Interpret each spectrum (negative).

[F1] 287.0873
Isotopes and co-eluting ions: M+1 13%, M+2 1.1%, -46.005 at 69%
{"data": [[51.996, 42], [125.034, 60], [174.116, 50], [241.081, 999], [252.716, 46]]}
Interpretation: The ion is C11H15N2O7-. Retention 2.9 min. Energy setting: 30.
Fragment ions: 125.034 C5H5N2O2- | 241.081 C10H13N2O5-

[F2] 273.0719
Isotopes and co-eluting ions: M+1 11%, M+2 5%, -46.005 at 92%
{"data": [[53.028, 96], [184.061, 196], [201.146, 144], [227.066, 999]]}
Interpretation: The ion is C10H13N2O7-. Retention 3.3 min. Energy setting: 30.
Fragment ions: 184.061 C8H10NO4- | 227.066 C9H11N2O5-

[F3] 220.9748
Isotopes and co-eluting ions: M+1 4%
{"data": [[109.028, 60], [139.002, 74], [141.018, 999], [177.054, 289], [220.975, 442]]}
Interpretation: C6H5O7S-; most likely C6H6O7S as [M-H]-. No structure assigned. Likely class: Organic sulfuric acids and derivatives. Retention 2.9 min. Energy setting: 30.
Fragment ions: 141.018 C6H5O4- | 220.975 precursor
Ranked candidates for C6H6O7S [M-H]-: O=S(=O)(O)Oc1cc(O)c(O)c(O)c1 (in silico) (0.04) | O=S(=O)(O)Oc1ccc(O)c(O)c1O (in silico) (0.04) | (2,4,6-trihydroxyphenyl) hydrogen sulfate, O=S(=O)(O)Oc1c(O)cc(O)cc1O (in silico) (0.03) | other (0.89)

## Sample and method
MS platform: Thermo Q Exactive Plus Orbitrap
Run type: pooled QC
Method: HILIC, negative mode
Sample: material: Jejunum
Title: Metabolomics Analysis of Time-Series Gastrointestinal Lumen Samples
